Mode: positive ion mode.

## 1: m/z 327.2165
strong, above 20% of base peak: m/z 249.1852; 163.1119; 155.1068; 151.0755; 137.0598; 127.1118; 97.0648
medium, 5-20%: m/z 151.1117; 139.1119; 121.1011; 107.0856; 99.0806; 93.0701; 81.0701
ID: Ion formula C18H31O5+; adduct and structure open. Retention time: 3.6 min.
Assigned peaks: 81.0701: C6H9+ | 93.0701: C7H9+ | 97.0648: C6H9O+ | 99.0806: C6H11O+ | 107.0856: C8H11+ | 121.1011: C9H13+ | 127.1118: C8H15O+ | 137.0598: C8H9O2+ | 139.1119: C9H15O+ | 151.0755: C9H11O2+ | 151.1117: C10H15O+ | 155.1068: C9H15O2+ | 163.1119: C11H15O+ | 249.1852: C16H25O2+ (loss of C2H6O3)

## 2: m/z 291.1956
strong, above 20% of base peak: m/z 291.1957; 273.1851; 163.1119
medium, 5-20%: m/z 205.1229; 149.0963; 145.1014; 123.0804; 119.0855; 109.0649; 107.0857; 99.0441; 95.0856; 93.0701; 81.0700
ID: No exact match. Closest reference: 1,7,7-Trimethyl-1,2,3,3a,5a,6,7,8-Octahydrocyclopenta[c]pentalene-4-Carboxylic Acid, CC1CCC2C(C(=O)O)=CC3CC(C)(C)CC132 ([M+H]+ 235.1693), shifted by +56.0262 (+C3H4O). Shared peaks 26, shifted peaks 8. Formula C18H26O3, [M+H]+. Treat the relationship as a lead only. Retention time: 3.6 min.
Assigned peaks: 81.0700: C6H9+ | 93.0701: C7H9+ | 95.0856: C7H11+ | 99.0441: C5H7O2+ | 107.0857: C8H11+ | 119.0855: C9H11+ | 123.0804: C8H11O+ | 145.1014: C11H13+ | 149.0963: C10H13O+ | 163.1119: C11H15O+ | 205.1229: C13H17O2+ (loss of C5H10O) | 273.1851: C18H25O2+ (loss of H2O) | 291.1957: precursor

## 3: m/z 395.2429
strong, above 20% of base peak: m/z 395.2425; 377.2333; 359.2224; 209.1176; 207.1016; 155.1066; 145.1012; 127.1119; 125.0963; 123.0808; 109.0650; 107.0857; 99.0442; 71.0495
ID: Tentative composition C22H35O6+. Retention time: 3.7 min.
Assigned peaks: 71.0495: C4H7O+ | 99.0442: C5H7O2+ | 107.0857: C8H11+ | 109.0650: C7H9O+ | 123.0808: C8H11O+ | 125.0963: C8H13O+ | 127.1119: C8H15O+ | 145.1012: C11H13+ | 155.1066: C9H15O2+ | 207.1016: C12H15O3+ | 209.1176: C12H17O3+ | 359.2224: C22H31O4+ (loss of 2 H2O) | 377.2333: C22H33O5+ (loss of H2O) | 395.2425: precursor

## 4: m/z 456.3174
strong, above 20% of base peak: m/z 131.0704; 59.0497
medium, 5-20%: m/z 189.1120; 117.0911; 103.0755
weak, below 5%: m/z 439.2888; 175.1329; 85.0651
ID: Likely formula C21H42O9 ([M+NH4]+, ion C21H46NO9+). Likely class: Organooxygen compounds. Retention time: 3.7 min.
Structure candidates for C21H42O9 [M+NH4]+, most likely first: CC(O)COC(C)COC(C)COC(C)COC(C)COC(C)COC(C)C(=O)O (in silico) (0.15) | CC(O)COC(C)COC(C)COC(C)COC(C)COC(C)COCCC(=O)O (0.05) | not listed (0.80)
Assigned peaks: 59.0497: C3H7O+ | 103.0755: C5H11O2+ | 117.0911: C6H13O2+ | 131.0704: C6H11O3+ | 189.1120: C9H17O4+

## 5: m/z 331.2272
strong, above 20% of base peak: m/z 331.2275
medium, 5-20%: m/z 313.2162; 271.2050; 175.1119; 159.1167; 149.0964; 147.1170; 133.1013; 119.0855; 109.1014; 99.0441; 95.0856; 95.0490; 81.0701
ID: Ion formula C21H31O3+; adduct and structure open. Likely class: Steroids and steroid derivatives. Retention time: 4.0 min.
Assigned peaks: 81.0701: C6H9+ | 95.0490: C6H7O+ | 95.0856: C7H11+ | 99.0441: C5H7O2+ | 109.1014: C8H13+ | 119.0855: C9H11+ | 133.1013: C10H13+ | 147.1170: C11H15+ | 149.0964: C10H13O+ | 159.1167: C12H15+ | 175.1119: C12H15O+ | 271.2050: C19H27O+ (loss of C2H4O2) | 313.2162: C21H29O2+ (loss of H2O) | 331.2275: precursor

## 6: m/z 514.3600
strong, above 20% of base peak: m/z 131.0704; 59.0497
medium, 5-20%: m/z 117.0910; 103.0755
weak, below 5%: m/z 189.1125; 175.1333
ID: Likely formula C24H48O10 ([M+NH4]+, ion C24H52NO10+). Retention time: 4.0 min.
Structure candidates for C24H48O10 [M+NH4]+, most likely first: CC(O)COC(C)COC(C)COC(C)COC(C)COC(C)COC(C)COC(C)C(=O)O (in silico) (0.16) | CC(O)COC(C)COC(C)COC(C)C(=O)OC(C)COC(C)COC(C)COC(C)CO (0.08) | CC(O)COC(C)COC(C)COC(C)COC(C)COC(C)COC(C)COCCC(=O)O (0.04) | not listed (0.72)
Assigned peaks: 59.0497: C3H7O+ | 103.0755: C5H11O2+ | 117.0910: C6H13O2+ | 131.0704: C6H11O3+ | 189.1125: C9H17O4+

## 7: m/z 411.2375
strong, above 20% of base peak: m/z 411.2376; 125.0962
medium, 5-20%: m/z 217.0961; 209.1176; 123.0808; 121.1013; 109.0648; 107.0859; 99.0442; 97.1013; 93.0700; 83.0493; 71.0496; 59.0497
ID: Likely formula C22H34O7 ([M+H]+, ion C22H35O7+). Retention time: 4.1 min.
Structure candidates for C22H34O7 [M+H]+, most likely first: CC1(C)OCC2OC3CC4OC5CCCC(=O)OC5(C)CC4(C)OC3CCC2O1 (0.07) | Botcinin K, CCCCCC=CC(=O)OC1C(C)C2OC(=O)C(C)C(O)C2(C)OC1(C)C(C)=O (0.06) | not listed (0.87)
Assigned peaks: 59.0497: C3H7O+ | 71.0496: C4H7O+ | 83.0493: C5H7O+ | 93.0700: C7H9+ | 97.1013: C7H13+ | 99.0442: C5H7O2+ | 107.0859: C8H11+ | 109.0648: C7H9O+ | 121.1013: C9H13+ | 123.0808: C8H11O+ | 125.0962: C8H13O+ | 209.1176: C12H17O3+ | 411.2376: precursor

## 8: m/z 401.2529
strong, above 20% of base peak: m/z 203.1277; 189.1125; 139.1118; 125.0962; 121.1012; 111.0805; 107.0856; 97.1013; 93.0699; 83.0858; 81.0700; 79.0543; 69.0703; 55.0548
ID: Likely formula C21H36O7 ([M+H]+, ion C21H37O7+). Retention time: 4.1 min.
Structure candidates for C21H36O7 [M+H]+, most likely first: Bonactin, CCC(O)CC1CCC(C(C)C(=O)OC(C)CC2CCC(C(C)C(=O)O)O2)O1 (0.10) | not listed (0.90)
Assigned peaks: 55.0548: C4H7+ | 69.0703: C5H9+ | 79.0543: C6H7+ | 81.0700: C6H9+ | 83.0858: C6H11+ | 93.0699: C7H9+ | 97.1013: C7H13+ | 107.0856: C8H11+ | 111.0805: C7H11O+ | 121.1012: C9H13+ | 125.0962: C8H13O+ | 139.1118: C9H15O+ | 189.1125: C9H17O4+ | 203.1277: C10H19O4+

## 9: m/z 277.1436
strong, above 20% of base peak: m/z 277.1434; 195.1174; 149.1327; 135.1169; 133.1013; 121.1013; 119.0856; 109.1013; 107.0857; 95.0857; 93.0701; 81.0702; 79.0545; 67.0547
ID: Tentative composition C16H21O4+. Retention time: 4.2 min.
Assigned peaks: 67.0547: C5H7+ | 79.0545: C6H7+ | 81.0702: C6H9+ | 93.0701: C7H9+ | 95.0857: C7H11+ | 107.0857: C8H11+ | 109.1013: C8H13+ | 119.0856: C9H11+ | 121.1013: C9H13+ | 133.1013: C10H13+ | 135.1169: C10H15+ | 149.1327: C11H17+ | 195.1174: C15H15+ (loss of CH6O4) | 277.1434: precursor

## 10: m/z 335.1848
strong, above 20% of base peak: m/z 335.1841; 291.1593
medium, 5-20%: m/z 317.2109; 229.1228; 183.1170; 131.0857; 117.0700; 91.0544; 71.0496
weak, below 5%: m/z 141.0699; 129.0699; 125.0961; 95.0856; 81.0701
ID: The ion is best explained as C19H27O5+. Retention time: 4.2 min.
Assigned peaks: 71.0496: C4H7O+ | 81.0701: C6H9+ | 91.0544: C7H7+ | 95.0856: C7H11+ | 117.0700: C9H9+ | 125.0961: C8H13O+ | 129.0699: C10H9+ | 131.0857: C10H11+ | 141.0699: C11H9+ | 183.1170: C14H15+ | 229.1228: C15H17O2+ | 291.1593: C17H23O4+ (loss of C2H4O) | 335.1841: precursor

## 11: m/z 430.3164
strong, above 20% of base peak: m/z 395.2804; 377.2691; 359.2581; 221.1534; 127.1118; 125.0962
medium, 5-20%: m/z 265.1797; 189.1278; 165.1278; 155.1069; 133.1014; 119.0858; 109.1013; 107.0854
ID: Likely formula C23H40O6 ([M+NH4]+, ion C23H44NO6+). Retention time: 4.3 min.
Assigned peaks: 107.0854: C8H11+ | 109.1013: C8H13+ | 119.0858: C9H11+ | 125.0962: C8H13O+ | 127.1118: C8H15O+ | 133.1014: C10H13+ | 155.1069: C9H15O2+ | 165.1278: C11H17O+ | 189.1278: C13H17O+ | 221.1534: C14H21O2+ | 359.2581: C23H35O3+ (loss of H9NO3) | 377.2691: C23H37O4+ (loss of 2 H2O + NH3) | 395.2804: C23H39O5+ (loss of H2O + NH3)

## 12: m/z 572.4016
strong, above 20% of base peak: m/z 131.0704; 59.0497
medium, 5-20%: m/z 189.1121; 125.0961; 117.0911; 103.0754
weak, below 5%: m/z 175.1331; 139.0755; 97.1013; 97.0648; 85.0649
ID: Likely formula C27H54O11 ([M+NH4]+, ion C27H58NO11+). Retention time: 4.3 min.
Structure candidates for C27H54O11 [M+NH4]+, most likely first: CC(O)COC(C)COC(C)COC(C)COC(C)COC(C)COC(C)COC(C)COC(C)C(=O)O (in silico) (0.10) | CC(O)COC(C)COC(C)COC(C)C(=O)OC(C)COC(C)COC(C)COC(C)COC(C)CO (0.08) | CC(O)COC(C)COC(C)COC(C)COC(C)COC(C)COC(C)COC(C)COCCC(=O)O (0.07) | not listed (0.75)
Assigned peaks: 59.0497: C3H7O+ | 97.0648: C6H9O+ | 103.0754: C5H11O2+ | 117.0911: C6H13O2+ | 125.0961: C8H13O+ | 131.0704: C6H11O3+ | 189.1121: C9H17O4+

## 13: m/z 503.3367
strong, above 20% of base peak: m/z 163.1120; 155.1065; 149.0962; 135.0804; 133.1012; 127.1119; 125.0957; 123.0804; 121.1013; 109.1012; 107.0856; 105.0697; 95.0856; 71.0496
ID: Ion formula C30H47O6+; adduct and structure open. Retention time: 4.3 min.
Assigned peaks: 71.0496: C4H7O+ | 95.0856: C7H11+ | 105.0697: C8H9+ | 107.0856: C8H11+ | 109.1012: C8H13+ | 121.1013: C9H13+ | 123.0804: C8H11O+ | 125.0957: C8H13O+ | 127.1119: C8H15O+ | 133.1012: C10H13+ | 135.0804: C9H11O+ | 149.0962: C10H13O+ | 155.1065: C9H15O2+ | 163.1120: C11H15O+

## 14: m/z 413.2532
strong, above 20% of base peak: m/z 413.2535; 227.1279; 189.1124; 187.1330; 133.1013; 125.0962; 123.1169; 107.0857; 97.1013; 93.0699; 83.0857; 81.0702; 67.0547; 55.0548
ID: Tentative composition C22H37O7+. Retention time: 4.3 min.
Assigned peaks: 55.0548: C4H7+ | 67.0547: C5H7+ | 81.0702: C6H9+ | 83.0857: C6H11+ | 93.0699: C7H9+ | 97.1013: C7H13+ | 107.0857: C8H11+ | 123.1169: C9H15+ | 125.0962: C8H13O+ | 133.1013: C10H13+ | 187.1330: C10H19O3+ | 189.1124: C9H17O4+ | 227.1279: C12H19O4+ | 413.2535: precursor

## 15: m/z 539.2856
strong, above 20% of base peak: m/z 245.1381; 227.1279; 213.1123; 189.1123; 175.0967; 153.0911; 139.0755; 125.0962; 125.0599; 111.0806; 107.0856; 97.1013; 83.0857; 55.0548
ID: Ion formula C28H43O10+; adduct and structure open. Retention time: 4.4 min.
Assigned peaks: 55.0548: C4H7+ | 83.0857: C6H11+ | 97.1013: C7H13+ | 107.0856: C8H11+ | 111.0806: C7H11O+ | 125.0599: C7H9O2+ | 125.0962: C8H13O+ | 139.0755: C8H11O2+ | 153.0911: C9H13O2+ | 175.0967: C8H15O4+ | 189.1123: C9H17O4+ | 213.1123: C11H17O4+ | 227.1279: C12H19O4+ | 245.1381: C12H21O5+

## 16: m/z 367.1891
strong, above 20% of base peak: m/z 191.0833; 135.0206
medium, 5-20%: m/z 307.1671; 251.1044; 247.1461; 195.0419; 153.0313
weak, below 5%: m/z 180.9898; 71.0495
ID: Unknown. Retention time: 4.5 min.

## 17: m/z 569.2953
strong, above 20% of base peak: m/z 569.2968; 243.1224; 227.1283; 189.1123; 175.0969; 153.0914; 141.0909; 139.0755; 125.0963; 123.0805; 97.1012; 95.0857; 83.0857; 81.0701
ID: Ion formula C29H45O11+; adduct and structure open. Retention time: 4.5 min.
Assigned peaks: 81.0701: C6H9+ | 83.0857: C6H11+ | 95.0857: C7H11+ | 97.1012: C7H13+ | 123.0805: C8H11O+ | 125.0963: C8H13O+ | 139.0755: C8H11O2+ | 141.0909: C8H13O2+ | 153.0914: C9H13O2+ | 175.0969: C8H15O4+ | 189.1123: C9H17O4+ | 227.1283: C12H19O4+ | 243.1224: C12H19O5+ | 569.2968: precursor

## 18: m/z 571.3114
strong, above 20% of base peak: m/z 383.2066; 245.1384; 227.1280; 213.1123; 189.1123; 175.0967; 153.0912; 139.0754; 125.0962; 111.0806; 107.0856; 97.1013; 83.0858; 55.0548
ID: Tentative composition C29H47O11+. Retention time: 4.6 min.
Assigned peaks: 55.0548: C4H7+ | 83.0858: C6H11+ | 97.1013: C7H13+ | 107.0856: C8H11+ | 111.0806: C7H11O+ | 125.0962: C8H13O+ | 139.0754: C8H11O2+ | 153.0912: C9H13O2+ | 175.0967: C8H15O4+ | 189.1123: C9H17O4+ | 213.1123: C11H17O4+ | 227.1280: C12H19O4+ | 245.1384: C12H21O5+ | 383.2066: C20H31O7+

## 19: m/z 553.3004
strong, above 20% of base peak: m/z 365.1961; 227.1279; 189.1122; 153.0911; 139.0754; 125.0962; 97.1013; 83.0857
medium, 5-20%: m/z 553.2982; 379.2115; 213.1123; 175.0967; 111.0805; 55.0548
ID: Tentative composition C29H45O10+. This ion alone may not settle the call. Retention time: 4.6 min.
Assigned peaks: 55.0548: C4H7+ | 83.0857: C6H11+ | 97.1013: C7H13+ | 111.0805: C7H11O+ | 125.0962: C8H13O+ | 139.0754: C8H11O2+ | 153.0911: C9H13O2+ | 175.0967: C8H15O4+ | 189.1122: C9H17O4+ | 213.1123: C11H17O4+ | 227.1279: C12H19O4+ | 365.1961: C20H29O6+ | 379.2115: C21H31O6+ | 553.2982: precursor

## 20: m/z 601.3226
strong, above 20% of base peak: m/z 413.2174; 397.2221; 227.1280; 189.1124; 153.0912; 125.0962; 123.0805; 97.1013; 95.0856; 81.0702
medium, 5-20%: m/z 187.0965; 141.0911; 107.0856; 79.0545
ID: Likely formula C30H48O12 ([M+H]+, ion C30H49O12+). Retention time: 4.6 min.
Assigned peaks: 79.0545: C6H7+ | 81.0702: C6H9+ | 95.0856: C7H11+ | 97.1013: C7H13+ | 107.0856: C8H11+ | 123.0805: C8H11O+ | 125.0962: C8H13O+ | 141.0911: C8H13O2+ | 153.0912: C9H13O2+ | 187.0965: C9H15O4+ | 189.1124: C9H17O4+ | 227.1280: C12H19O4+ | 397.2221: C21H33O7+ | 413.2174: C21H33O8+

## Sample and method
Species: Homo sapiens
Mass spectrometer: Q Exactive
Extract: methanol-water (4:1)
Time: day 13
Clinical group: Staphylococcus aureus device infection
Method: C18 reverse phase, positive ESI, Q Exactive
Treatment: bacteriophage therapy with antibiotics
Material: saliva swab
Data set: Bacteriophage
Keywords: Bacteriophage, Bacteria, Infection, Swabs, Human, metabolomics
